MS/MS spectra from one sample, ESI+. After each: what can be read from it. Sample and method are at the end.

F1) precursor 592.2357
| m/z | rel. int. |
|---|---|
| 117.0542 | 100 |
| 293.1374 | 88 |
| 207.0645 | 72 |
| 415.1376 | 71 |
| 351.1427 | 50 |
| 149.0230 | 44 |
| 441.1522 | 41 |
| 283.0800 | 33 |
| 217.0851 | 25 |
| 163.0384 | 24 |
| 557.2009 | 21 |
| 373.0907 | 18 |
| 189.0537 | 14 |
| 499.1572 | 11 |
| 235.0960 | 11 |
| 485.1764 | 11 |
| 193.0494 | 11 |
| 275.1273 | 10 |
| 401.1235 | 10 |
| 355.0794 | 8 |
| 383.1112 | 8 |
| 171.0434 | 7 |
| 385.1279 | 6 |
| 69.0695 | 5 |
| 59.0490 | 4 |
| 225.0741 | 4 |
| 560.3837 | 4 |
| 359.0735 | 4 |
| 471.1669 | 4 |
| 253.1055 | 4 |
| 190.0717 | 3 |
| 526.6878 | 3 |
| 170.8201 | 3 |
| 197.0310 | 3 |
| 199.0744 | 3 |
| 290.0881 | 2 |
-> C29H38NO12+; most likely C29H34O12 as [M+NH4]+. No structure assigned. Estimated probability 0.94. RT = 17.3 min.
Peaks: 59.0490 = C3H7O+; 69.0695 = C5H9+; 117.0542 = C5H9O3+; 149.0230 = C8H5O3+; 163.0384 = C9H7O3+; 171.0434 = C11H7O2+; 189.0537 = C11H9O3+; 193.0494 = C10H9O4+; 207.0645 = C11H11O4+; 217.0851 = C13H13O3+; 235.0960 = C13H15O4+; 275.1273 = C16H19O4+; 283.0800 = C13H15O7+; 293.1374 = C16H21O5+; 351.1427 = C18H23O7+; 355.0794 = C19H15O7+; 373.0907 = C19H17O8+; 383.1112 = C21H19O7+; 385.1279 = C21H21O7+; 415.1376 = C22H23O8+; 441.1522 = C24H25O8+; 499.1572 = C26H27O10+; 557.2009 = C29H33O11+

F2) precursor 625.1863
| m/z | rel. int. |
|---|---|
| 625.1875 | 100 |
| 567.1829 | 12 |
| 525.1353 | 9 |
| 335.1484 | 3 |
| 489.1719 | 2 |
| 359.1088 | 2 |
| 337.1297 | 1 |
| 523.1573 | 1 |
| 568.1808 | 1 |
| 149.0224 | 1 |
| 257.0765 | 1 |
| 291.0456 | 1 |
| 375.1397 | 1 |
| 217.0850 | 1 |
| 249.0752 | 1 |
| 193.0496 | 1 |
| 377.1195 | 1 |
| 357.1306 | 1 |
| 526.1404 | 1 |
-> C30H34NaO13+; most likely C30H34O13 as [M+Na]+. No structure assigned. Estimated probability 0.96. RT = 16.7 min.
Peaks: 149.0224 = C8H5O3+; 193.0496 = C10H9O4+; 217.0850 = C13H13O3+; 249.0752 = C13H13O5+; 291.0456 = C12H12NaO7+; 335.1484 = C18H23O6+; 357.1306 = C18H22NaO6+; 359.1088 = C17H20NaO7+; 375.1397 = C18H24NaO7+; 377.1195 = C17H22NaO8+; 489.1719 = C23H30NaO10+; 525.1353 = C25H26NaO11+; 625.1875 = precursor

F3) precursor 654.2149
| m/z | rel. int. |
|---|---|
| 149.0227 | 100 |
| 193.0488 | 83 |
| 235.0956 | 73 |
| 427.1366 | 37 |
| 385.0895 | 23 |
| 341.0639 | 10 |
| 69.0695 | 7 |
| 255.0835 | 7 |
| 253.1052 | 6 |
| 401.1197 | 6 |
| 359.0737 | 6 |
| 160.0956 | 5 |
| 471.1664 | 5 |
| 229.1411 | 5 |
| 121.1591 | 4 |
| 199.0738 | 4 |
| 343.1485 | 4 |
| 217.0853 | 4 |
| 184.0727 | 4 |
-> C33H36NO13+; most likely C33H32O13 as [M+NH4]+. No structure assigned. Estimated probability 0.99. RT = 16.9 min.
Peaks: 69.0695 = C5H9+; 149.0227 = C8H5O3+; 160.0956 = C7H14NO3+; 193.0488 = C10H9O4+; 235.0956 = C13H15O4+; 341.0639 = C18H13O7+; 359.0737 = C18H15O8+; 385.0895 = C20H17O8+; 427.1366 = C23H23O8+

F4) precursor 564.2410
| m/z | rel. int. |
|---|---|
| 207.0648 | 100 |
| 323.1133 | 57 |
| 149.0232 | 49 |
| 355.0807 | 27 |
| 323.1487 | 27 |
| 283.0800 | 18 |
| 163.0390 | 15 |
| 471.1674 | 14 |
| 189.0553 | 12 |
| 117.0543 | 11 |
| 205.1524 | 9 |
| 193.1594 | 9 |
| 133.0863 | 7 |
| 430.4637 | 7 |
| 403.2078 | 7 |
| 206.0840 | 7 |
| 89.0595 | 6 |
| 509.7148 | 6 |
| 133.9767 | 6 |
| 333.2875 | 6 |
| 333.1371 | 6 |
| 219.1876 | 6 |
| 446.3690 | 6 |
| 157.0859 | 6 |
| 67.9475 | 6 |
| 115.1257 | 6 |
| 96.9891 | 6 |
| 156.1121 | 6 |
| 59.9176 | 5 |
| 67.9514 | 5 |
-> Ion formula C28H38NO11+; adduct and structure open. Estimated probability 0.96. RT = 15.6 min.
Peaks: 89.0595 = C4H9O2+; 117.0543 = C5H9O3+; 133.0863 = C6H13O3+; 149.0232 = C8H5O3+; 157.0859 = C8H13O3+; 163.0390 = C9H7O3+; 207.0648 = C11H11O4+; 283.0800 = C13H15O7+; 323.1133 = C19H17NO4+•; 323.1487 = C17H23O6+; 333.1371 = C11H25O11+

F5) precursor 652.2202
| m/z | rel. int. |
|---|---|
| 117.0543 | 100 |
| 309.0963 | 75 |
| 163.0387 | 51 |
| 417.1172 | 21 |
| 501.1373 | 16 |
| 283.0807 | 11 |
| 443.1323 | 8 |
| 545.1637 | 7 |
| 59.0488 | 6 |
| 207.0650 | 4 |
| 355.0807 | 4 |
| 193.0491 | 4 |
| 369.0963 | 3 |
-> C30H38NO15+; most likely C30H34O15 as [M+NH4]+. No structure assigned. Estimated probability 0.99. RT = 16.0 min.
Peaks: 59.0488 = C3H7O+; 117.0543 = C5H9O3+; 163.0387 = C9H7O3+; 207.0650 = C11H11O4+; 283.0807 = C13H15O7+; 309.0963 = C15H17O7+; 417.1172 = C21H21O9+; 443.1323 = C23H23O9+; 501.1373 = C25H25O11+; 545.1637 = C27H29O12+

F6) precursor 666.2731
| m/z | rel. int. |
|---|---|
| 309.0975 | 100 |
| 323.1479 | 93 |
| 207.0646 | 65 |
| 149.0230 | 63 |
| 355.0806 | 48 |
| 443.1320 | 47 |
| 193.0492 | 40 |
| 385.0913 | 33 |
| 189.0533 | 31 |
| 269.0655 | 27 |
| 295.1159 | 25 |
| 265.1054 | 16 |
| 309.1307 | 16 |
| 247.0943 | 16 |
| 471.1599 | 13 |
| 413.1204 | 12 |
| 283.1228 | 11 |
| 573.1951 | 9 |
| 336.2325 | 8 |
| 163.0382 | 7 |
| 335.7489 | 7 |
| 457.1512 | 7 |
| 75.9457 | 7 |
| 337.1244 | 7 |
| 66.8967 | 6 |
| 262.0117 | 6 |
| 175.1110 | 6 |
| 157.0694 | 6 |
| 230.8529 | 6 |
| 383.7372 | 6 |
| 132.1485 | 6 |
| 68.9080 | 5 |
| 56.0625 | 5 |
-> Ion formula C32H44NO14+; adduct and structure open. Estimated probability 0.94. RT = 15.5 min.
Peaks: 149.0230 = C8H5O3+; 163.0382 = C9H7O3+; 175.1110 = C12H15O+; 189.0533 = C11H9O3+; 193.0492 = C10H9O4+; 207.0646 = C11H11O4+; 265.1054 = C14H17O5+; 269.0655 = C12H13O7+; 295.1159 = C15H19O6+; 309.0975 = C18H15NO4+•; 323.1479 = C17H23O6+; 355.0806 = C19H15O7+; 385.0913 = C20H17O8+; 413.1204 = C22H21O8+; 443.1320 = C23H23O9+; 573.1951 = C29H33O12+

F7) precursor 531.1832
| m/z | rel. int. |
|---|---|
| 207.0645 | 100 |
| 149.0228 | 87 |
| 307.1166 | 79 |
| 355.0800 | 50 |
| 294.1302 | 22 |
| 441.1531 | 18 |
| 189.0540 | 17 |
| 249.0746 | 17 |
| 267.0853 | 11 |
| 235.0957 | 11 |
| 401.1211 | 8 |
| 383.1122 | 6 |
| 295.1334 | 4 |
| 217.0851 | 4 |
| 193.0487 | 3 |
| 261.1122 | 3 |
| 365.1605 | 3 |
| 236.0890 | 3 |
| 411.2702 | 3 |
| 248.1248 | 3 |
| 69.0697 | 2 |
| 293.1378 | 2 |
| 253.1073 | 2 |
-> Best ion formula, uncertain: C27H31O11+. Estimated probability 0.53. RT = 15.8 min.
Peaks: 149.0228 = C8H5O3+; 189.0540 = C11H9O3+; 207.0645 = C11H11O4+; 235.0957 = C13H15O4+; 249.0746 = C13H13O5+; 267.0853 = C13H15O6+; 307.1166 = C16H19O6+; 355.0800 = C19H15O7+; 383.1122 = C21H19O7+; 401.1211 = C21H21O8+; 441.1531 = C24H25O8+

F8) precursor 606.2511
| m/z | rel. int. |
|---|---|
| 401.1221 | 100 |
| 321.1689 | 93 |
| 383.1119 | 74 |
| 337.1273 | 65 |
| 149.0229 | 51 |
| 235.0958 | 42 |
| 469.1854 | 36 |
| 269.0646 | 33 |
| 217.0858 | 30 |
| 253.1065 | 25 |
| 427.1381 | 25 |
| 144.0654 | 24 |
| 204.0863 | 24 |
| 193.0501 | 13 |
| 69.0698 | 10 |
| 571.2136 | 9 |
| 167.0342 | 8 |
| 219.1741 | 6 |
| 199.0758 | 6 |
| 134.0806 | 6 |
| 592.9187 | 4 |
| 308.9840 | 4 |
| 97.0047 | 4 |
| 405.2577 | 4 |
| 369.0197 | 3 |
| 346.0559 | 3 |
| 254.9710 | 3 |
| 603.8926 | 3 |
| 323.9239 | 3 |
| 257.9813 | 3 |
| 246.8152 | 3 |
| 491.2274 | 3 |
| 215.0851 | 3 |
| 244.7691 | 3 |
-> Ion formula C30H40NO12+; adduct and structure open. Estimated probability 0.95. RT = 17.0 min.
Peaks: 69.0698 = C5H9+; 149.0229 = C8H5O3+; 167.0342 = C8H7O4+; 204.0863 = C8H14NO5+; 217.0858 = C13H13O3+; 219.1741 = C15H23O+; 235.0958 = C13H15O4+; 253.1065 = C13H17O5+; 269.0646 = C12H13O7+; 321.1689 = C18H25O5+; 337.1273 = C17H21O7+; 383.1119 = C21H19O7+; 401.1221 = C21H21O8+; 427.1381 = C23H23O8+; 469.1854 = C26H29O8+; 571.2136 = C30H35O11+

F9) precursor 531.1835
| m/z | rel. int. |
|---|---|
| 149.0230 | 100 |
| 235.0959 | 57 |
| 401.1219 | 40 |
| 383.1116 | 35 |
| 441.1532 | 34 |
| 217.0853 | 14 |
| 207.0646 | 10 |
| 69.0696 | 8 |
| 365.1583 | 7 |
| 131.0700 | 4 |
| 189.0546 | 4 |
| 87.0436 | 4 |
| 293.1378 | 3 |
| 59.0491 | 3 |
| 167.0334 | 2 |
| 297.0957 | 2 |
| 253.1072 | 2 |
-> C27H31O11+; most likely C27H30O11 as [M+H]+. No structure assigned. Estimated probability 0.94. RT = 16.2 min.
Peaks: 69.0696 = C5H9+; 87.0436 = C4H7O2+; 131.0700 = C6H11O3+; 149.0230 = C8H5O3+; 189.0546 = C11H9O3+; 207.0646 = C11H11O4+; 217.0853 = C13H13O3+; 235.0959 = C13H15O4+; 365.1583 = C19H25O7+; 383.1116 = C21H19O7+; 401.1219 = C21H21O8+; 441.1532 = C24H25O8+

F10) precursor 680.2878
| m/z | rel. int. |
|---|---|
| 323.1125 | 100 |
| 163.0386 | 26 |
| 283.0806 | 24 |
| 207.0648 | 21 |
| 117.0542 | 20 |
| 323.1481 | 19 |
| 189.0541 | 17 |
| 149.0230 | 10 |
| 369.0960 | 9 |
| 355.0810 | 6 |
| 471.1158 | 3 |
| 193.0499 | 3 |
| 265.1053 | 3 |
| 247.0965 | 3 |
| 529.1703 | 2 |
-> C33H46NO14+; most likely C33H42O14 as [M+NH4]+. No structure assigned. Estimated probability 0.97. RT = 17.7 min.
Peaks: 117.0542 = C5H9O3+; 149.0230 = C8H5O3+; 163.0386 = C9H7O3+; 189.0541 = C11H9O3+; 207.0648 = C11H11O4+; 283.0806 = C13H15O7+; 323.1125 = C16H19O7+; 323.1481 = C17H23O6+; 355.0810 = C19H15O7+; 369.0960 = C20H17O7+

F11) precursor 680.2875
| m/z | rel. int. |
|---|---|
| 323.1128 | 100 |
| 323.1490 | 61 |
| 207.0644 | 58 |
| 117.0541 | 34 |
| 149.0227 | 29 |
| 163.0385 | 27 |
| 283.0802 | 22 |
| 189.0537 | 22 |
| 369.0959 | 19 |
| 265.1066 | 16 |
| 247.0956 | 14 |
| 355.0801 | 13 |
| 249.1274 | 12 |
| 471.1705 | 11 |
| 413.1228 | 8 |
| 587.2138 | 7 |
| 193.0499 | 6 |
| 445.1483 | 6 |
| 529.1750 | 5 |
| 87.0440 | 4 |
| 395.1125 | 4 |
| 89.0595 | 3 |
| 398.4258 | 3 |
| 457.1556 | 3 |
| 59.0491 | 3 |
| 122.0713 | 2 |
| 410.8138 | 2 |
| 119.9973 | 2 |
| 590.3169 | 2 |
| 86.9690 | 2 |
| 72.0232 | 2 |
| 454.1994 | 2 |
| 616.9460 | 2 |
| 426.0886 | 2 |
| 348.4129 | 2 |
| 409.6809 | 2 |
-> C33H46NO14+; most likely C33H42O14 as [M+NH4]+. No structure assigned. Estimated probability 0.95. RT = 17.1 min.
Peaks: 87.0440 = C4H7O2+; 117.0541 = C5H9O3+; 149.0227 = C8H5O3+; 163.0385 = C9H7O3+; 189.0537 = C11H9O3+; 207.0644 = C11H11O4+; 247.0956 = C14H15O4+; 249.1274 = C18H17O+; 265.1066 = C14H17O5+; 283.0802 = C13H15O7+; 323.1128 = C16H19O7+; 323.1490 = C17H23O6+; 355.0801 = C19H15O7+; 369.0959 = C20H17O7+; 413.1228 = C22H21O8+; 445.1483 = C23H25O9+; 471.1705 = C18H31O14+

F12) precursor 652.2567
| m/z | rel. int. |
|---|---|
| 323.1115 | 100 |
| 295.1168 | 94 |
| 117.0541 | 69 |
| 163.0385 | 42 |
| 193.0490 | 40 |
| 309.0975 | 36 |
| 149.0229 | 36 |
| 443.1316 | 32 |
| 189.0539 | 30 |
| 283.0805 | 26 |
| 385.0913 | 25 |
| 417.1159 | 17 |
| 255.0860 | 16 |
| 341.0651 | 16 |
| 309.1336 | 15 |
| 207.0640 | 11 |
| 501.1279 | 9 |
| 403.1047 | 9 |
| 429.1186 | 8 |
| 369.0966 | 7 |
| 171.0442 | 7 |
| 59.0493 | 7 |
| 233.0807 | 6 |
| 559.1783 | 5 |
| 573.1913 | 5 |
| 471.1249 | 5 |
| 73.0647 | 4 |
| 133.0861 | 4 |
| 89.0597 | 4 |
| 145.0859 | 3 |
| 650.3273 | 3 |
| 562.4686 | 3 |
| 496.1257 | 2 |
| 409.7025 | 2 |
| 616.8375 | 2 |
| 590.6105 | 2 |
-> Ion formula C31H42NO14+; adduct and structure open. Estimated probability 0.95. RT = 15.8 min.
Peaks: 59.0493 = C3H7O+; 73.0647 = C4H9O+; 117.0541 = C5H9O3+; 133.0861 = C6H13O3+; 149.0229 = C8H5O3+; 163.0385 = C9H7O3+; 171.0442 = C11H7O2+; 189.0539 = C11H9O3+; 193.0490 = C10H9O4+; 207.0640 = C11H11O4+; 233.0807 = C13H13O4+; 255.0860 = C12H15O6+; 283.0805 = C13H15O7+; 295.1168 = C15H19O6+; 309.0975 = C18H15NO4+•; 323.1115 = C16H19O7+; 341.0651 = C18H13O7+; 369.0966 = C20H17O7+; 385.0913 = C20H17O8+; 417.1159 = C21H21O9+; 443.1316 = C23H23O9+; 559.1783 = C28H31O12+

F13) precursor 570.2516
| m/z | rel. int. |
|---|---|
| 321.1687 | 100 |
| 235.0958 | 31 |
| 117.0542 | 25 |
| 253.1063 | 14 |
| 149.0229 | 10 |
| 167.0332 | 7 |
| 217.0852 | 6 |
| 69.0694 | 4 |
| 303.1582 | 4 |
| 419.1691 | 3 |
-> C27H40NO12+; most likely C27H36O12 as [M+NH4]+. No structure assigned. Estimated probability 0.77. RT = 16.8 min.
Peaks: 69.0694 = C5H9+; 117.0542 = C5H9O3+; 149.0229 = C8H5O3+; 167.0332 = C8H7O4+; 217.0852 = C13H13O3+; 235.0958 = C13H15O4+; 253.1063 = C13H17O5+; 321.1687 = C18H25O5+

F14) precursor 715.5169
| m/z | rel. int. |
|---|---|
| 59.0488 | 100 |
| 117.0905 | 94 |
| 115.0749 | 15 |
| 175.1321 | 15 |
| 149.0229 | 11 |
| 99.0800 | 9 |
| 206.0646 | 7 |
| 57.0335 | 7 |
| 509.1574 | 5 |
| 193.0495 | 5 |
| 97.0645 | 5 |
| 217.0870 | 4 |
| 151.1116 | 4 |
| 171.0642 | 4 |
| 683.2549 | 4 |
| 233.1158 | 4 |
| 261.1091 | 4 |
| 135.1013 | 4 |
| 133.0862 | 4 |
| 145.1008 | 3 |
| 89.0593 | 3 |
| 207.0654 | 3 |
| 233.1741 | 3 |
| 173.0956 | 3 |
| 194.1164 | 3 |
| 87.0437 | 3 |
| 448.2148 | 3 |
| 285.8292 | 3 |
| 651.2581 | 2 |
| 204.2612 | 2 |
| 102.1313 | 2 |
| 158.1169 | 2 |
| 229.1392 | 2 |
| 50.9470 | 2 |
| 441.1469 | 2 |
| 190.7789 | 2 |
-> C36H74O13, seen as [M+H]+; assigned to PPG (12), CC(O)COC(C)COC(C)COC(C)COC(C)COC(C)COC(C)COC(C)COC(C)COC(C)COC(C)COC(C)CO. Estimated probability 0.92. RT = 17.4 min.
Peaks: 57.0335 = C3H5O+; 59.0488 = C3H7O+; 97.0645 = C6H9O+; 99.0800 = C6H11O+; 115.0749 = C6H11O2+; 117.0905 = C6H13O2+; 149.0229 = C8H5O3+; 151.1116 = C10H15O+; 175.1321 = C9H19O3+; 193.0495 = C10H9O4+
Ranked candidates for C36H74O13 [M+H]+: 0.92 PPG (12), CC(O)COC(C)COC(C)COC(C)COC(C)COC(C)COC(C)COC(C)COC(C)COC(C)COC(C)COC(C)CO; 0.08 none of these

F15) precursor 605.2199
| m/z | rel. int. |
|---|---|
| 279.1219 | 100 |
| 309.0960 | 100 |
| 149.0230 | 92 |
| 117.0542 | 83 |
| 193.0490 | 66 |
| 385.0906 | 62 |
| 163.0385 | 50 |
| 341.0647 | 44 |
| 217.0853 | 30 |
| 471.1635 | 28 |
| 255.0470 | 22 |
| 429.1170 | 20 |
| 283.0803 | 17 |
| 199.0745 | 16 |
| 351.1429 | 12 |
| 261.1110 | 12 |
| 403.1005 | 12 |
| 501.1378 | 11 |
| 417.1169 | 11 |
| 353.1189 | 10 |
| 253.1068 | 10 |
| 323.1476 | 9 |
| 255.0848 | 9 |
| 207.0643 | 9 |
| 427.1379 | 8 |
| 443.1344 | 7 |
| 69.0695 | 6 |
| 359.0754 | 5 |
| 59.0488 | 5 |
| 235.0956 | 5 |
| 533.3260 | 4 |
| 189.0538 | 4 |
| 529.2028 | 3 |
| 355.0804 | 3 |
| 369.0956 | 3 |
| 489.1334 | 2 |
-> Best ion formula, uncertain: C30H37O13+. Estimated probability 0.79. RT = 16.4 min.
Peaks: 59.0488 = C3H7O+; 69.0695 = C5H9+; 117.0542 = C5H9O3+; 149.0230 = C8H5O3+; 163.0385 = C9H7O3+; 193.0490 = C10H9O4+; 199.0745 = C13H11O2+; 207.0643 = C11H11O4+; 217.0853 = C13H13O3+; 235.0956 = C13H15O4+; 253.1068 = C13H17O5+; 255.0848 = C12H15O6+; 261.1110 = C15H17O4+; 279.1219 = C15H19O5+; 283.0803 = C13H15O7+; 309.0960 = C15H17O7+; 323.1476 = C17H23O6+; 341.0647 = C18H13O7+; 351.1429 = C18H23O7+; 359.0754 = C18H15O8+; 385.0906 = C20H17O8+; 403.1005 = C20H19O9+; 417.1169 = C21H21O9+; 427.1379 = C23H23O8+; 429.1170 = C22H21O9+; 471.1635 = C25H27O9+; 501.1378 = C25H25O11+

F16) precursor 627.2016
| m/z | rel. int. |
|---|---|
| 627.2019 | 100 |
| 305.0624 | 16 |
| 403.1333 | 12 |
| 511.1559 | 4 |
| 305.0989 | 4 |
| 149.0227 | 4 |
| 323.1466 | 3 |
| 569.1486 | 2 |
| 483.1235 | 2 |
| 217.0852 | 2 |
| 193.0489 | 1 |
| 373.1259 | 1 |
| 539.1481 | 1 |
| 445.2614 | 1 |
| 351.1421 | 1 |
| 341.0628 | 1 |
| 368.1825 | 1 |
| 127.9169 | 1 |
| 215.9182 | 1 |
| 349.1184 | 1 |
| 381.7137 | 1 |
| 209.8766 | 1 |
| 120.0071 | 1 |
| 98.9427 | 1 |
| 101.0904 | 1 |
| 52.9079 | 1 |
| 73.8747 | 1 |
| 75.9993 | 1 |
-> C30H36NaO13+; most likely C30H36O13 as [M+Na]+. No structure assigned. Likely class: Carboxylic acids and derivatives. Estimated probability 0.93. RT = 16.6 min.
Peaks: 149.0227 = C8H5O3+; 193.0489 = C10H9O4+; 217.0852 = C13H13O3+; 305.0624 = C13H14NaO7+; 305.0989 = C14H18NaO6+; 341.0628 = C16H14NaO7+; 351.1421 = C18H23O7+; 483.1235 = C23H24NaO10+; 511.1559 = C25H28NaO10+; 627.2019 = precursor

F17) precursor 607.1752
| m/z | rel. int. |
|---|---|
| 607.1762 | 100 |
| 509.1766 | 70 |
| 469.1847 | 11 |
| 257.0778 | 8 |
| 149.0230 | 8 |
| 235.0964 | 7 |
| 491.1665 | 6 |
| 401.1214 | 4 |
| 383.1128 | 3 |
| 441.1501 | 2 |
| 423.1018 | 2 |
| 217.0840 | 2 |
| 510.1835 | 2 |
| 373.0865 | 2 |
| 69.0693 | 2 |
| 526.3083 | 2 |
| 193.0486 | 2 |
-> C30H32NaO12+; most likely C30H32O12 as [M+Na]+. No structure assigned. Estimated probability 0.95. RT = 17.2 min.
Peaks: 149.0230 = C8H5O3+; 235.0964 = C13H15O4+; 257.0778 = C13H14NaO4+; 383.1128 = C21H19O7+; 401.1214 = C21H21O8+; 469.1847 = C26H29O8+; 491.1665 = C26H28NaO8+; 509.1766 = C26H30NaO9+; 607.1762 = precursor

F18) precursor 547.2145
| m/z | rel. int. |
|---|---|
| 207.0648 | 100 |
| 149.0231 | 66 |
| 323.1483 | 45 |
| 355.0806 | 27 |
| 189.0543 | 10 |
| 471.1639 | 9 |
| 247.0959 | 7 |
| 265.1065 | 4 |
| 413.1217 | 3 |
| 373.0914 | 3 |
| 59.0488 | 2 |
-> Best ion formula, uncertain: C28H35O11+. Estimated probability 0.58. RT = 15.3 min.
Peaks: 149.0231 = C8H5O3+; 189.0543 = C11H9O3+; 207.0648 = C11H11O4+; 247.0959 = C14H15O4+; 323.1483 = C17H23O6+; 355.0806 = C19H15O7+; 471.1639 = C25H27O9+

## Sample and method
Source given for the study: environmental samples
Acquired on: LTQ Orbitrap Elite
Study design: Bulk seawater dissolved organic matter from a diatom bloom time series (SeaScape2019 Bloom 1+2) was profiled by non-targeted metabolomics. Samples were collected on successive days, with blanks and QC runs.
Sample metadata: material: bulk seawater dissolved organic matter; extract: solid phase extraction, PPL 200 mg
Dataset: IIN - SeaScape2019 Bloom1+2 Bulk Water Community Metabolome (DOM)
